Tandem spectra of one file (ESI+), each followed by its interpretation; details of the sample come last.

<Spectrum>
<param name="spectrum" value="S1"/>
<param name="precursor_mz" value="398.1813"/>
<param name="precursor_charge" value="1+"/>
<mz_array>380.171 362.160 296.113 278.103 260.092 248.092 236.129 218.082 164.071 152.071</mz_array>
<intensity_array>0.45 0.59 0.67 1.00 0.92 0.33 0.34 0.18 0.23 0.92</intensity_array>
<ann>"C19H26NO7+ loss of H2O" "C19H24NO6+ loss of 2 H2O" "C14H18NO6+" "C14H16NO5+" "" "C13H14NO4+" "C13H18NO3+" "C12H12NO3+" "C9H10NO2+" "C8H10NO2+"</ann>
</Spectrum>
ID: Tentative composition C19H28NO8+. RT = 2.5 min

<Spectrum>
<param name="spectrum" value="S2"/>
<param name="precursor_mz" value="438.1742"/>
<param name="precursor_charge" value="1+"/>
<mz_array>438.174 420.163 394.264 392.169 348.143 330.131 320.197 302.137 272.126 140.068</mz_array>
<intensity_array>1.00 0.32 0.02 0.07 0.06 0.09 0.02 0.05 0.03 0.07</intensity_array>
<ann>"C19H29NNaO9+ (precursor)" "C19H27NNaO8+ loss of H2O" "" "C18H27NNaO7+ loss of CH2O2" "C16H23NNaO6+ loss of C3H6O3" "C16H21NNaO5+" "" "C15H21NNaO4+" "C14H19NNaO3+" "C5H11NNaO2+"</ann>
</Spectrum>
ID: Formula only (level 4): C19H29NO9, [M+Na]+. RT = 2.6 min

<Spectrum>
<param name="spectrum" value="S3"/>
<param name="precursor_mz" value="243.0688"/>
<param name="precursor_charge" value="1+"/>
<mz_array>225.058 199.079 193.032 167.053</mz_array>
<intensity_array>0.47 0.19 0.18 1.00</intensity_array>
<ann>"C11H13O3S+ loss of H2O" "C10H15O2S+ loss of CO2" "C10H9O2S+ loss of CH6O2" "C9H11OS+ loss of C2H4O3"</ann>
</Spectrum>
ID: C11H15O4S+; most likely C11H14O4S as [M+H]+. No structure assigned. RT = 2.6 min.
Ranked candidates for C11H14O4S [M+H]+: COC(=CC(=O)O)C1=C(C)SC(C)CC1=O, p=0.44; COC(=CC(=O)O)C1=C(C)SC(=O)CC1C, p=0.18; 3,4-diethyl-5-methoxycarbonylthiophene-2-carboxylic acid, CCc1c(C(=O)O)sc(C(=O)OC)c1CC, p=0.03; none of these, p=0.35

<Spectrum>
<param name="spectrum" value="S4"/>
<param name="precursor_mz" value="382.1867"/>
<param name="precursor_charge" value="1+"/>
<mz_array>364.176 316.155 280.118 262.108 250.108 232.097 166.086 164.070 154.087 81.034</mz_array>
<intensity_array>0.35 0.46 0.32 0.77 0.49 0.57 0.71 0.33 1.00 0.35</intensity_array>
<ann>"C19H26NO6+ loss of H2O" "C18H22NO4+ loss of CH6O3" "C14H18NO5+" "C14H16NO4+" "C13H16NO4+" "C13H14NO3+" "C9H12NO2+" "C9H10NO2+" "C8H12NO2+" "C5H5O+"</ann>
</Spectrum>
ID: Composition C19H28NO7+; not identified further. RT = 2.7 min

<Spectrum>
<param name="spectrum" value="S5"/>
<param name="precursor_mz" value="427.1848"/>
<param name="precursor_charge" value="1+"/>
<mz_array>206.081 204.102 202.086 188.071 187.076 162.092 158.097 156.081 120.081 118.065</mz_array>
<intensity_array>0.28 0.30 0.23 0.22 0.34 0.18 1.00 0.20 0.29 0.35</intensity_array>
<ann>"C11H12NO3+" "C12H14NO2+" "C12H12NO2+" "C11H10NO2+" "C12H11O2+" "C10H12NO+" "C11H12N+" "C11H10N+" "C8H10N+" "C8H8N+"</ann>
</Spectrum>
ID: C23H27N2O6+; most likely C23H26N2O6 as [M+H]+. No structure assigned. Likely class: Carboxylic acids and derivatives. RT = 2.7 min

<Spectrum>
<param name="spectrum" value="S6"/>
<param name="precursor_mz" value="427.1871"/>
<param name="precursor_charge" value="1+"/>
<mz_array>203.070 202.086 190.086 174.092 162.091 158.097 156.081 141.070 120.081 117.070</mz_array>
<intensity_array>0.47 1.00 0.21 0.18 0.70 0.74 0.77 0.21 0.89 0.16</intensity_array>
<ann>"C12H11O3+" "C12H12NO2+" "C11H12NO2+" "C11H12NO+" "C10H12NO+" "C11H12N+" "C11H10N+" "C11H9+" "C8H10N+" "C9H9+"</ann>
</Spectrum>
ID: C23H27N2O6+; most likely C23H26N2O6 as [M+H]+. No structure assigned. Likely class: Carboxylic acids and derivatives. RT = 2.8 min

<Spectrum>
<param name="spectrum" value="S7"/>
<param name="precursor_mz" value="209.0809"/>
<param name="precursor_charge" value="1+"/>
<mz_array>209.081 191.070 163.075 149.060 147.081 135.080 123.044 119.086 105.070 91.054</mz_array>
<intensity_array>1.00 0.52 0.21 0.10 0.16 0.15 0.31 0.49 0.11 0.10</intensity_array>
<ann>"C11H13O4+ (precursor)" "C11H11O3+ loss of H2O" "C10H11O2+ loss of CH2O2" "C9H9O2+ loss of C2H4O2" "C10H11O+ loss of CH2O3" "C9H11O+ loss of C2H2O3" "C7H7O2+ loss of C4H6O2" "C9H11+ loss of C2H2O4" "C8H9+" "C7H7+"</ann>
</Spectrum>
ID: Composition C11H13O4+; not identified further. RT = 2.8 min

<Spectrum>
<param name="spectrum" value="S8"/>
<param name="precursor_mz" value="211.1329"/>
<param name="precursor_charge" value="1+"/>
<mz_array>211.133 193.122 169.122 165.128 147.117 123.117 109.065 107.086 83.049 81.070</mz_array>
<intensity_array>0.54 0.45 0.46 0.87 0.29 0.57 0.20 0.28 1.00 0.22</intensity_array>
<ann>"C12H19O3+ (precursor)" "C12H17O2+ loss of H2O" "C10H17O2+ loss of C2H2O" "C11H17O+ loss of CH2O2" "C11H15+ loss of CH2O2 + H2O" "C9H15+ loss of C3H4O3" "C7H9O+" "C8H11+" "C5H7O+" "C6H9+"</ann>
</Spectrum>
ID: Composition C12H19O3+; not identified further. RT = 2.9 min

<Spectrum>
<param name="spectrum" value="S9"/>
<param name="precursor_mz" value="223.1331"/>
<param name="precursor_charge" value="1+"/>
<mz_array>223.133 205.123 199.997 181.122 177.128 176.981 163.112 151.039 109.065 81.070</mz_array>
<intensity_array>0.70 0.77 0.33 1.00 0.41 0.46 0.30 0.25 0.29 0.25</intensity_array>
<ann>"C13H19O3+ (precursor)" "C13H17O2+ loss of H2O" "" "C11H17O2+ loss of C2H2O" "C12H17O+ loss of CH2O2" "" "C11H15O+ loss of C2H4O2" "C8H7O3+ loss of C5H12" "C7H9O+" "C6H9+"</ann>
</Spectrum>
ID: Composition C13H19O3+; not identified further. RT = 3.3 min

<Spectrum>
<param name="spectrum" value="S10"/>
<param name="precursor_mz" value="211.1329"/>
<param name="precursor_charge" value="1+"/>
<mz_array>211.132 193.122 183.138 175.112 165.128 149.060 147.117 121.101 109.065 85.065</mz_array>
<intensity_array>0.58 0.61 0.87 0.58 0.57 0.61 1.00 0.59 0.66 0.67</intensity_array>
<ann>"C12H19O3+ (precursor)" "C12H17O2+ loss of H2O" "C11H19O2+ loss of CO" "C12H15O+ loss of 2 H2O" "C11H17O+ loss of CH2O2" "C9H9O2+ loss of C3H10O" "C11H15+ loss of CH2O2 + H2O" "C9H13+ loss of C3H6O3" "C7H9O+" "C5H9O+"</ann>
</Spectrum>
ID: Composition C12H19O3+; not identified further. May be an in-source fragment. RT = 3.3 min

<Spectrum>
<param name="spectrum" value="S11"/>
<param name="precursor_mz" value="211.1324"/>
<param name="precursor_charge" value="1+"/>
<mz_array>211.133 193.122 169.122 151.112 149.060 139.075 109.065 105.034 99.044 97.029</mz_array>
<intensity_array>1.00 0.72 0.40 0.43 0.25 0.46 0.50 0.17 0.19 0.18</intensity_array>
<ann>"C12H19O3+ (precursor)" "C12H17O2+ loss of H2O" "C10H17O2+ loss of C2H2O" "C10H15O+ loss of C2H4O2" "C9H9O2+ loss of C3H10O" "C8H11O2+ loss of C4H8O" "C7H9O+" "C7H5O+" "C5H7O2+" "C5H5O2+"</ann>
</Spectrum>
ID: C12H19O3+; most likely C12H18O3 as [M+H]+. No structure assigned. RT = 3.6 min

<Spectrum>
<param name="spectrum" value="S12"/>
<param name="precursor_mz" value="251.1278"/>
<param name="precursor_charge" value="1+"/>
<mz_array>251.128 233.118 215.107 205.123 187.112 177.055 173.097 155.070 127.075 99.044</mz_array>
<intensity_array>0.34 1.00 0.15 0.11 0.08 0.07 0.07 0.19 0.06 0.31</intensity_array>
<ann>"C14H19O4+ (precursor)" "C14H17O3+ loss of H2O" "C14H15O2+ loss of 2 H2O" "C13H17O2+ loss of CH2O2" "C13H15O+ loss of CH2O2 + H2O" "C10H9O3+ loss of C4H10O" "C12H13O+ loss of C2H6O3" "C8H11O3+ loss of C6H8O" "C7H11O2+" "C5H7O2+"</ann>
</Spectrum>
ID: Formula C14H18O4, ion [M+H]+. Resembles Hydroxy-spiciferinone (CCC1(C)C(=O)C=C2C(C)=C(C)OCC2(O)C1=O) but not peak for peak; possibly an isomer. (Azaphilones). RT = 3.7 min

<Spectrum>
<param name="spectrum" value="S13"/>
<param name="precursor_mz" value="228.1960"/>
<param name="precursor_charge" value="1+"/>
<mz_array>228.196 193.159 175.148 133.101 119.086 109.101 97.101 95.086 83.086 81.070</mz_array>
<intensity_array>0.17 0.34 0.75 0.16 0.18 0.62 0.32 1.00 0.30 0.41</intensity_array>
<ann>"C13H26NO2+ (precursor)" "C13H21O+ loss of H2O + NH3" "C13H19+ loss of 2 H2O + NH3" "C10H13+ loss of C3H13NO2" "C9H11+" "C8H13+" "C7H13+" "C7H11+" "C6H11+" "C6H9+"</ann>
</Spectrum>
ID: Composition C13H26NO2+; not identified further. Likely class: Fatty Acyls. RT = 4.0 min

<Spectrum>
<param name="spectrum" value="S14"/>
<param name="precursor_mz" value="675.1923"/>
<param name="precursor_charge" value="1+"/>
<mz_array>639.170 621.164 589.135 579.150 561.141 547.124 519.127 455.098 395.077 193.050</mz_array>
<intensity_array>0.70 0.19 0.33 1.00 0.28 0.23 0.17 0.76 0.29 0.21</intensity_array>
<ann>"C32H31O14+ loss of 2 H2O" "" "C31H25O12+ loss of CH10O4" "C30H27O12+ loss of C2H8O4" "C30H25O11+" "C29H23O11+" "" "C23H19O10+" "C21H15O8+" "C10H9O4+"</ann>
</Spectrum>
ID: C32H35O16+; most likely C32H34O16 as [M+H]+. No structure assigned. RT = 4.0 min.
Ranked candidates for C32H34O16 [M+H]+: COC(=O)C12Oc3ccc(-c4ccc5c(c4O)C(=O)C4(O)C(O)CC(C)C(O)C4(C(=O)OC)O5)c(O)c3C(=O)C1(O)C(O)CC(C)C2O, p=0.15; COC(=O)C1(C(O)C(C)CC(=O)O)CC(=O)c2c(ccc(-c3ccc(O)c4c3OC(C(=O)OC)(C(O)C(C)CC(=O)O)CC4=O)c2O)O1, p=0.07; COC(=O)C1(C(O)C(C)CC(=O)O)CC(=O)c2c(ccc(-c3ccc4c(c3O)C(=O)CC(C(=O)OC)(C(O)C(C)CC(=O)O)O4)c2O)O1, p=0.07; none of these, p=0.71

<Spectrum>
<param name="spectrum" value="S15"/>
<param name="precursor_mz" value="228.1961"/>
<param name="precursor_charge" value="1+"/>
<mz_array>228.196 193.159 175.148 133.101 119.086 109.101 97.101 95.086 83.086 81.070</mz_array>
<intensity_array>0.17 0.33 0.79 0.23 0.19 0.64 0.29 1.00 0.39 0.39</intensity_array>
<ann>"C13H26NO2+ (precursor)" "C13H21O+ loss of H2O + NH3" "C13H19+ loss of 2 H2O + NH3" "C10H13+ loss of C3H13NO2" "C9H11+" "C8H13+" "C7H13+" "C7H11+" "C6H11+" "C6H9+"</ann>
</Spectrum>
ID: Composition C13H26NO2+; not identified further. Likely class: Fatty Acyls. RT = 4.2 min

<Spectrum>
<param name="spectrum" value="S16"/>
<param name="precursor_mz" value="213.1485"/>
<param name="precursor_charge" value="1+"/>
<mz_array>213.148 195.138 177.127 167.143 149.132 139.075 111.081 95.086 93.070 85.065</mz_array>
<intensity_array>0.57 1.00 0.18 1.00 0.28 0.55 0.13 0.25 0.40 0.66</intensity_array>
<ann>"C12H21O3+ (precursor)" "C12H19O2+ loss of H2O" "C12H17O+ loss of 2 H2O" "C11H19O+ loss of CH2O2" "C11H17+ loss of CH2O2 + H2O" "C8H11O2+ loss of C4H10O" "C7H11O+" "C7H11+" "C7H9+" "C5H9O+"</ann>
</Spectrum>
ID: C12H21O3+; most likely C12H20O3 as [M+H]+. No structure assigned. RT = 4.9 min

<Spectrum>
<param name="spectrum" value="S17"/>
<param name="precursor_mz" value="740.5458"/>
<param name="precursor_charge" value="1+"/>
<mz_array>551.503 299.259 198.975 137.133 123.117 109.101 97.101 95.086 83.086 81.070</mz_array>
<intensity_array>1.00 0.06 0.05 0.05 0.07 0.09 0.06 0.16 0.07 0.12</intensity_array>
<ann>"C35H67O4+" "C18H35O3+" "" "C10H17+" "C9H15+" "C8H13+" "C7H13+" "C7H11+" "C6H11+" "C6H9+"</ann>
</Spectrum>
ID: Fragments are those of a phosphatidylglycerol (or its isomer BMP). Mass fits PG 32:0, C38H75O10P, as [M+NH4]+. Sum composition; the individual chains are not resolved. RT = 5.4 min

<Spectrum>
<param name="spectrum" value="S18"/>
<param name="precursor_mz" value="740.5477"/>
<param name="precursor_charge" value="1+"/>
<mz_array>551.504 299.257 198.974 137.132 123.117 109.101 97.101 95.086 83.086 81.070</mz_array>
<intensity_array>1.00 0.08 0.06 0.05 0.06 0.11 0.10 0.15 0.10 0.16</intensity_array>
<ann>"C35H67O4+" "C18H35O3+" "" "C10H17+" "C9H15+" "C8H13+" "C7H13+" "C7H11+" "C6H11+" "C6H9+"</ann>
</Spectrum>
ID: Fragments are those of a phosphatidylglycerol (or its isomer BMP). Mass fits PG 32:0, C38H75O10P, as [M+NH4]+. Only the total of carbons and double bonds is known. RT = 5.5 min

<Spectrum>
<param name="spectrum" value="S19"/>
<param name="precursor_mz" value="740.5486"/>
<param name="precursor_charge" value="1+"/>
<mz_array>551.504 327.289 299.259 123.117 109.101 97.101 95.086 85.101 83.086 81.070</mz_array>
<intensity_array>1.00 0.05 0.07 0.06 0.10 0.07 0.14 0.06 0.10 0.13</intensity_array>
<ann>"C35H67O4+" "C20H39O3+" "C18H35O3+" "C9H15+" "C8H13+" "C7H13+" "C7H11+" "C6H13+" "C6H11+" "C6H9+"</ann>
</Spectrum>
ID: C38H79NO10P+; most likely C38H75O10P as [M+NH4]+. No structure assigned. Likely class: Glycerophospholipids. RT = 5.6 min

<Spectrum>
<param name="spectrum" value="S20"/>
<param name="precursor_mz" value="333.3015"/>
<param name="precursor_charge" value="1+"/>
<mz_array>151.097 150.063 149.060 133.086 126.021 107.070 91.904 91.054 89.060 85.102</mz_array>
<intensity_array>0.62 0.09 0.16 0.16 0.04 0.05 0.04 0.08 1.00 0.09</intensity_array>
<ann>"C6H15O4+" "" "" "" "" "C4H11O3+" "" "C7H7+" "" "C6H13+"</ann>
</Spectrum>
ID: C19H41O4+; most likely C19H40O4 as [M+H]+. No structure assigned. Likely class: Organooxygen compounds. RT = 5.6 min.
Ranked candidates for C19H40O4 [M+H]+: 2-[2-(2-tridecoxyethoxy)ethoxy]ethanol, CCCCCCCCCCCCCOCCOCCOCCO, p=0.51; none of these, p=0.49

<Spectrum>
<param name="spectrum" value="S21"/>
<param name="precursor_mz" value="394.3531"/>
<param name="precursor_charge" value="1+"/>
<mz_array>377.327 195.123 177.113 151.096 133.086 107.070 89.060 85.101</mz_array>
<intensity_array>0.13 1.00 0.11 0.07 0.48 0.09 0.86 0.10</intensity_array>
<ann>"C21H45O5+ loss of NH3" "C8H19O5+" "" "C6H15O4+" "" "C4H11O3+" "" "C6H13+"</ann>
</Spectrum>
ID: C21H48NO5+; most likely C21H44O5 as [M+NH4]+. No structure assigned. Likely class: Organooxygen compounds. RT = 5.6 min.
Ranked candidates for C21H44O5 [M+NH4]+: 2-[2-[2-(2-tridecoxyethoxy)ethoxy]ethoxy]ethanol, CCCCCCCCCCCCCOCCOCCOCCOCCO, p=0.13; 2-[2-[2-(2-tridecan-7-yloxyethoxy)ethoxy]ethoxy]ethanol, CCCCCCC(CCCCCC)OCCOCCOCCOCCO, p=0.06; CCCCCCCCCCCC(C)OCCOCCOCCOCCO (in silico), p=0.04; none of these, p=0.77

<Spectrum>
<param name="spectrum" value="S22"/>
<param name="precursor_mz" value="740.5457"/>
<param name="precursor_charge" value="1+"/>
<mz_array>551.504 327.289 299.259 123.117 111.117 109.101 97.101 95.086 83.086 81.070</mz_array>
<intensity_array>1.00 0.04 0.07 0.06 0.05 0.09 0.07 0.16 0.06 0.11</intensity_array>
<ann>"C35H67O4+" "" "C18H35O3+" "C9H15+" "C8H15+" "C8H13+" "C7H13+" "C7H11+" "C6H11+" "C6H9+"</ann>
</Spectrum>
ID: phosphatidylglycerol (or its isomer BMP); PG 32:0; C38H75O10P; [M+NH4]+. Only the total of carbons and double bonds is known. RT = 5.6 min

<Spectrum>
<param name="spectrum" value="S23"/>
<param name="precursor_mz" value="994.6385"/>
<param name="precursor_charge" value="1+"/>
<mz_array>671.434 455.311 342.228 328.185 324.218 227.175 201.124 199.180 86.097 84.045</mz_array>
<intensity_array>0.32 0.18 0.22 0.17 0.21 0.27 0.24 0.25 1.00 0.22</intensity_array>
<ann>"" "C24H43N2O6+" "C18H32NO5+" "" "" "C12H23N2O2+" "C9H17N2O3+" "C11H23N2O+" "C5H12N+" "C4H6NO+"</ann>
</Spectrum>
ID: C50H88N7O13+; most likely C50H87N7O13 as [M+H]+. No structure assigned. Likely class: Peptidomimetics. RT = 5.6 min.
Ranked candidates for C50H87N7O13 [M+H]+: CC(C)CCCCCCCC1CC(=O)NC(CCC(=O)O)C(=O)NC(CC(C)C)C(=O)NC(CC(C)C)C(=O)NC(C(C)C)C(=O)NC(CC(=O)O)C(=O)NC(CC(C)C)C(=O)NC(C(C)C)C(=O)O1, p=0.46; CCC(C)CCCCCCC1CC(=O)NC(CCC(=O)O)C(=O)NC(CC(C)C)C(=O)NC(CC(C)C)C(=O)NC(C(C)C)C(=O)NC(CC(=O)O)C(=O)NC(CC(C)C)C(=O)NC(C(C)C)C(=O)O1, p=0.12; Lipopeptide NO, CC(C)CCCCCCC1CC(=O)NC(CCC(=O)O)C(=O)NC(CC(C)C)C(=O)NC(CC(C)C)C(=O)NC(C(C)C)C(=O)NC(CC(=O)O)C(=O)NC(CC(C)C)C(=O)NC(CC(C)C)C(=O)O1, p=0.05; none of these, p=0.37

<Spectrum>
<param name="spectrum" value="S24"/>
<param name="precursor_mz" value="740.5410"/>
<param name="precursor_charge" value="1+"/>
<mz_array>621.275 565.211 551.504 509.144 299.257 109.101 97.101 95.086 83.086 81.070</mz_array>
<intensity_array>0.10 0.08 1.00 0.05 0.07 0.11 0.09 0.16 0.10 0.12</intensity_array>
<ann>"" "" "C35H67O4+" "" "C18H35O3+" "C8H13+" "C7H13+" "C7H11+" "C6H11+" "C6H9+"</ann>
</Spectrum>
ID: [M+NH4]+ of PG 32:0, C38H75O10P (rule-based lipid annotation). Only the total of carbons and double bonds is known. RT = 5.7 min

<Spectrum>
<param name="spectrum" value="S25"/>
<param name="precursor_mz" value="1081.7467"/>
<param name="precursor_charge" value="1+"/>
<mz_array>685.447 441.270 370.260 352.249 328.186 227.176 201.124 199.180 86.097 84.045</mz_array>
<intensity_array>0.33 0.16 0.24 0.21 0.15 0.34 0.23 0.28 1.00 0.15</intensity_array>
<ann>"" "" "" "" "C15H26N3O5+" "C12H23N2O2+" "C9H17N2O3+" "C11H23N2O+" "C5H12N+" "C4H6NO+"</ann>
</Spectrum>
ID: C55H101N8O13+; most likely C55H97N7O13 as [M+NH4]+. No structure assigned. Likely class: Peptidomimetics. RT = 5.8 min

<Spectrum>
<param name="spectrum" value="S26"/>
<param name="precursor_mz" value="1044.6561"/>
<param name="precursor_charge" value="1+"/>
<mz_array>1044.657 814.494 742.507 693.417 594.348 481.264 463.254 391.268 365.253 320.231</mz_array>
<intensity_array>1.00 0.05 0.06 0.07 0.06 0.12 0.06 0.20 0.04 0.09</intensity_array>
<ann>"C52H91N7NaO13+ (precursor)" "" "" "" "" "" "" "" "" "C16H31N3NaO2+"</ann>
</Spectrum>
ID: C52H91N7NaO13+; most likely C52H91N7O13 as [M+Na]+. No structure assigned. Likely class: Peptidomimetics. RT = 5.8 min.
Ranked candidates for C52H91N7O13 [M+Na]+: CC(C)CCCCCCCCCC1CC(=O)NC(CCC(=O)O)C(=O)NC(CC(C)C)C(=O)NC(CC(C)C)C(=O)NC(C(C)C)C(=O)NC(CC(=O)O)C(=O)NC(CC(C)C)C(=O)NC(C(C)C)C(=O)O1, p=0.30; CCC(C)CCCCCCCCC1CC(=O)NC(CCC(=O)O)C(=O)NC(CC(C)C)C(=O)NC(CC(C)C)C(=O)NC(C(C)C)C(=O)NC(CC(=O)O)C(=O)NC(CC(C)C)C(=O)NC(C(C)C)C(=O)O1, p=0.11; none of these, p=0.59

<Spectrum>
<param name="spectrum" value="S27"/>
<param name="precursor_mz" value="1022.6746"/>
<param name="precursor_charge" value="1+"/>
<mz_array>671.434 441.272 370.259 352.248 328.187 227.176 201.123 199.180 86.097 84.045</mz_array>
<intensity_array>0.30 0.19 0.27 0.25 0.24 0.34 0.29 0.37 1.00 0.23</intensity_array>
<ann>"" "C21H37N4O6+" "" "" "C15H26N3O5+" "C12H23N2O2+" "C9H17N2O3+" "C11H23N2O+" "C5H12N+" "C4H6NO+"</ann>
</Spectrum>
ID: C52H92N7O13+; most likely C52H91N7O13 as [M+H]+. No structure assigned. Likely class: Peptidomimetics. RT = 5.8 min.
Ranked candidates for C52H91N7O13 [M+H]+: CC(C)CCCCCCCCCC1CC(=O)NC(CCC(=O)O)C(=O)NC(CC(C)C)C(=O)NC(CC(C)C)C(=O)NC(C(C)C)C(=O)NC(CC(=O)O)C(=O)NC(CC(C)C)C(=O)NC(C(C)C)C(=O)O1, p=0.44; CCC(C)CCCCCCCCC1CC(=O)NC(CCC(=O)O)C(=O)NC(CC(C)C)C(=O)NC(CC(C)C)C(=O)NC(C(C)C)C(=O)NC(CC(=O)O)C(=O)NC(CC(C)C)C(=O)NC(C(C)C)C(=O)O1, p=0.12; CCCCCCCCCCCCCC1OC(=O)C(CC(C)C)NC(=O)C(CC(C)C)NC(=O)C(CC(=O)O)NC(=O)C(C(C)C)NC(=O)C(CC(C)C)NC(=O)C(C(C)C)NC(=O)C(CCC(=O)O)NC1=O, p=0.04; none of these, p=0.40

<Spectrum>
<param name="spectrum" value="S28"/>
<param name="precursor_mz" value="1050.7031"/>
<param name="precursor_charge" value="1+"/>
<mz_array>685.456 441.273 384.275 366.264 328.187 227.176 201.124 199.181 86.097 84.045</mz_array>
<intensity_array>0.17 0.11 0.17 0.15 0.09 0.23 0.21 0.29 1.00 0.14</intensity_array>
<ann>"C38H61N4O7+" "" "" "C21H36NO4+" "" "C12H23N2O2+" "C9H17N2O3+" "C11H23N2O+" "C5H12N+" "C4H6NO+"</ann>
</Spectrum>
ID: C54H96N7O13+; most likely C54H95N7O13 as [M+H]+. No structure assigned. Likely class: Peptidomimetics. RT = 5.8 min.
Ranked candidates for C54H95N7O13 [M+H]+: CC(C)CCCCCCCCCC1CC(=O)NC(CCC(=O)O)C(=O)NC(CC(C)C)C(=O)NC(CC(C)C)C(=O)NC(CC(C)C)C(=O)NC(CC(=O)O)C(=O)NC(CC(C)C)C(=O)NC(CC(C)C)C(=O)O1 (in silico), p=0.19; [Ile4,7]Surfactin, CCCCCCCCCCCCC1CC(=O)NC(CCC(=O)O)C(=O)NC(CC(C)C)C(=O)NC(CC(C)C)C(=O)NC(C(C)CC)C(=O)NC(CC(=O)O)C(=O)NC(CC(C)C)C(=O)NC(C(C)CC)C(=O)O1, p=0.03; none of these, p=0.78

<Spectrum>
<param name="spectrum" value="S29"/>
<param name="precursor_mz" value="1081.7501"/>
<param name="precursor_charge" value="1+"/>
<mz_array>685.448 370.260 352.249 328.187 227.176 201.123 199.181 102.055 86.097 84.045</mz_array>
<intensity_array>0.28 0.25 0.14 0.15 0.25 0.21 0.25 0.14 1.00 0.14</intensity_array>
<ann>"" "" "" "" "C12H23N2O2+" "C9H17N2O3+" "C11H23N2O+" "C4H8NO2+" "C5H12N+" "C4H6NO+"</ann>
</Spectrum>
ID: C55H101N8O13+; most likely C55H97N7O13 as [M+NH4]+. No structure assigned. Likely class: Peptidomimetics. RT = 5.9 min

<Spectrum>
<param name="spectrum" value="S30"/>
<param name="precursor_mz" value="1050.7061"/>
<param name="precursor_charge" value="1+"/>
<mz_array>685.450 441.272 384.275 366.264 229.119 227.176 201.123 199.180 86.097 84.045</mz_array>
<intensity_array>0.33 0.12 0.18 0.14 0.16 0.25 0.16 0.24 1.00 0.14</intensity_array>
<ann>"" "C21H37N4O6+" "" "" "C10H17N2O4+" "C12H23N2O2+" "C9H17N2O3+" "C11H23N2O+" "C5H12N+" "C4H6NO+"</ann>
</Spectrum>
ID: C54H96N7O13+; most likely C54H95N7O13 as [M+H]+. No structure assigned. Likely class: Peptidomimetics. RT = 5.9 min.
Ranked candidates for C54H95N7O13 [M+H]+: Surfactin D, CC(C)CCCCCCCCCCC1CC(=O)NC(CCC(=O)O)C(=O)NC(CC(C)C)C(=O)NC(CC(C)C)C(=O)NC(C(C)C)C(=O)NC(CC(=O)O)C(=O)NC(CC(C)C)C(=O)NC(CC(C)C)C(=O)O1, p=0.15; CCCCCCCCCCCCCC1CC(=O)NC(CCC(=O)O)C(=O)NC(CC(C)C)C(=O)NC(CC(C)C)C(=O)NC(C(C)C)C(=O)NC(CC(=O)O)C(=O)NC(CC(C)C)C(=O)NC(CC(C)C)C(=O)O1 (in silico), p=0.14; CCC(C)C1NC(=O)C(CC(C)C)NC(=O)C(CC(=O)O)NC(=O)C(C(C)C)NC(=O)C(CC(C)C)NC(=O)C(CC(C)C)NC(=O)C(CCC(=O)O)NC(=O)CC(CCCCCCCCCCC(C)C)OC1=O (in silico), p=0.04; none of these, p=0.67

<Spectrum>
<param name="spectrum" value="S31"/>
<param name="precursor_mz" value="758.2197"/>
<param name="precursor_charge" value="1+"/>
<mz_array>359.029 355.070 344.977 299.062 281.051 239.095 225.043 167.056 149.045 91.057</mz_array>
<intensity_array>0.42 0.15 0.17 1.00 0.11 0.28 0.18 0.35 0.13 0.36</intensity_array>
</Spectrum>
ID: No confident match or formula. RT = 6.4 min

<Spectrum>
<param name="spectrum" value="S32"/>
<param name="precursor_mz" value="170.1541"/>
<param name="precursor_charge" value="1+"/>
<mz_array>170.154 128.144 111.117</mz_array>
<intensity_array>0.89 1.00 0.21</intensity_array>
<ann>"C10H20NO+ (precursor)" "C8H18N+ loss of C2H2O" "C8H15+ loss of C2H5NO"</ann>
</Spectrum>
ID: C10H20NO+; most likely C10H19NO as [M+H]+. No structure assigned. RT = 6.4 min

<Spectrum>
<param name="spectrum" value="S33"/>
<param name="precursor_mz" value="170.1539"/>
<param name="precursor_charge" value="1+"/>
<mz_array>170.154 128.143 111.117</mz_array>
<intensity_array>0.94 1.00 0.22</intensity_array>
<ann>"C10H20NO+ (precursor)" "C8H18N+ loss of C2H2O" "C8H15+ loss of C2H5NO"</ann>
</Spectrum>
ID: C10H20NO+; most likely C10H19NO as [M+H]+. No structure assigned. RT = 6.5 min.
Ranked candidates for C10H19NO [M+H]+: N-oct-7-enylacetamide, C=CCCCCCCNC(C)=O, p=0.30; none of these, p=0.70

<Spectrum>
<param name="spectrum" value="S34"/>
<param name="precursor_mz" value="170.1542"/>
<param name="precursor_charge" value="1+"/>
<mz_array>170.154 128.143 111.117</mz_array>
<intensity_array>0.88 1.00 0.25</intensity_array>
<ann>"C10H20NO+ (precursor)" "C8H18N+ loss of C2H2O" "C8H15+ loss of C2H5NO"</ann>
</Spectrum>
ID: C10H20NO+; most likely C10H19NO as [M+H]+. No structure assigned. RT = 6.6 min

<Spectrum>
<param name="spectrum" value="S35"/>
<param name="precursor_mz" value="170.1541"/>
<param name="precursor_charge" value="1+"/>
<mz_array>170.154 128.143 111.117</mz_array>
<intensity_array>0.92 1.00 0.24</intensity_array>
<ann>"C10H20NO+ (precursor)" "C8H18N+ loss of C2H2O" "C8H15+ loss of C2H5NO"</ann>
</Spectrum>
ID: C10H20NO+; most likely C10H19NO as [M+H]+. No structure assigned. RT = 6.8 min.
Ranked candidates for C10H19NO [M+H]+: N-oct-7-enylacetamide, C=CCCCCCCNC(C)=O, p=0.30; none of these, p=0.70

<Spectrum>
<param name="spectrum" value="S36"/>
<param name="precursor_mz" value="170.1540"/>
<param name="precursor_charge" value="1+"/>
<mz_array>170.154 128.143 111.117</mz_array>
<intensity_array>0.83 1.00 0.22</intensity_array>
<ann>"C10H20NO+ (precursor)" "C8H18N+ loss of C2H2O" "C8H15+ loss of C2H5NO"</ann>
</Spectrum>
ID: C10H20NO+; most likely C10H19NO as [M+H]+. No structure assigned. RT = 6.9 min

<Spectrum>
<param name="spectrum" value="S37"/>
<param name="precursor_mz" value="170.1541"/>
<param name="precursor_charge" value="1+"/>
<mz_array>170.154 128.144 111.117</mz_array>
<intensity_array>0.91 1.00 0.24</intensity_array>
<ann>"C10H20NO+ (precursor)" "C8H18N+ loss of C2H2O" "C8H15+ loss of C2H5NO"</ann>
</Spectrum>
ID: C10H20NO+; most likely C10H19NO as [M+H]+. No structure assigned. RT = 7.0 min

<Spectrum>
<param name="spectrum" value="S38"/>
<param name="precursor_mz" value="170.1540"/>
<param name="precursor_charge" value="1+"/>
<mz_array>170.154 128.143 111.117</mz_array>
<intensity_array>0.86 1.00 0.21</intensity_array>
<ann>"C10H20NO+ (precursor)" "C8H18N+ loss of C2H2O" "C8H15+ loss of C2H5NO"</ann>
</Spectrum>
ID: C10H20NO+; most likely C10H19NO as [M+H]+. No structure assigned. RT = 7.0 min

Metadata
Species: Bacillus subtilis
Mass spectrometer: Q Exactive
Study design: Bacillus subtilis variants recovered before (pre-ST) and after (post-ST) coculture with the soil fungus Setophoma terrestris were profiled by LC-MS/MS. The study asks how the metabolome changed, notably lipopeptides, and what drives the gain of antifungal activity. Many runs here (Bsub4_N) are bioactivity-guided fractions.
Project: Bacillus-Fungus interaction IV
